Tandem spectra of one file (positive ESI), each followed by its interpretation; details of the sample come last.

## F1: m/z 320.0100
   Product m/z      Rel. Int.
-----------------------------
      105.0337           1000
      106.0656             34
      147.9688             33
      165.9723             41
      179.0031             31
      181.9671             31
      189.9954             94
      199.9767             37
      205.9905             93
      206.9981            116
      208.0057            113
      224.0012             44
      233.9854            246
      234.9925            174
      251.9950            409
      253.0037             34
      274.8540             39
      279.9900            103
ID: Unknown. Retention time: 8.3 min.

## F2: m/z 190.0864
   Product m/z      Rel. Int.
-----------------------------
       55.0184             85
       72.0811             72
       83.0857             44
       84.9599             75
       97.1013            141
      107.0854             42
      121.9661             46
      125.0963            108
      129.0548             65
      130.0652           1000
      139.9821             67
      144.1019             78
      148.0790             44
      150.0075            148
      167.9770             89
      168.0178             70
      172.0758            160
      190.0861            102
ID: Likely formula C11H11NO2 ([M+H]+, ion C11H12NO2+). Retention time: 8.5 min.
Ranked candidates for C11H11NO2 [M+H]+: Indole-3-propionic acid, O=C(O)CCc1c[nH]c2ccccc12, p=0.35 | something else, p=0.65
Peak formulas, by exact mass: 190.0861 = C11H12NO2+ (precursor) | 172.0758 = C11H10NO+ (loss of H2O) | 130.0652 = C9H8N+ (loss of C2H4O2) | 107.0854 = C8H11+ (loss of C3HNO2) | 55.0184 = C3H3O+

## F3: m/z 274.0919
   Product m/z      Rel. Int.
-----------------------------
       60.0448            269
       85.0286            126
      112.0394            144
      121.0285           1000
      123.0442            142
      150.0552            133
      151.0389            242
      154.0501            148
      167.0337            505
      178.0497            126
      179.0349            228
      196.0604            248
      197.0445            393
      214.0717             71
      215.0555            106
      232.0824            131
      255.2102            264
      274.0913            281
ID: Composition C11H16NO7+; not identified further. Retention time: 8.6 min.
Peak formulas, by exact mass: 274.0913 = C11H16NO7+ (precursor) | 232.0824 = C9H14NO6+ (loss of C2H2O) | 215.0555 = C9H11O6+ (loss of C2H5NO) | 214.0717 = C9H12NO5+ (loss of C2H4O2) | 197.0445 = C9H9O5+ (loss of C2H7NO2) | 196.0604 = C9H10NO4+ (loss of C2H6O3) | 179.0349 = C9H7O4+ (loss of C2H9NO3) | 178.0497 = C9H8NO3+ (loss of C2H8O4) | 167.0337 = C8H7O4+ | 154.0501 = C7H8NO3+ | 151.0389 = C8H7O3+ | 150.0552 = C8H8NO2+ | 123.0442 = C7H7O2+ | 121.0285 = C7H5O2+ | 112.0394 = C5H6NO2+ | 85.0286 = C4H5O2+ | 60.0448 = C2H6NO+

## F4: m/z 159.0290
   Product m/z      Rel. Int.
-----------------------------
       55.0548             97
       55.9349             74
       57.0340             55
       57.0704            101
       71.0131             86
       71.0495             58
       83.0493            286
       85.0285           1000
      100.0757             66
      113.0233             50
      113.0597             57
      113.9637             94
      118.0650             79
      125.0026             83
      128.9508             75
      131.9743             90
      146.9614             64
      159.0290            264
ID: Composition C6H7O5+; not identified further. Possibly formed in the source. Retention time: 8.9 min.
Peak formulas, by exact mass: 159.0290 = C6H7O5+ (precursor) | 113.0233 = C5H5O3+ (loss of CH2O2) | 85.0285 = C4H5O2+ (loss of C2H2O3) | 71.0495 = C4H7O+ (loss of C2O4) | 71.0131 = C3H3O2+ (loss of C3H4O3) | 57.0340 = C3H5O+

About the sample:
Source: Homo sapiens
MS platform: Q Exactive
This injection: extract: methanol; material: urine; method: C18 positive ESI, Q Exactive; clinical group: healthy
Data set: Amerindians UrbanizationGradient
Keywords: feces, urine, skin, urban
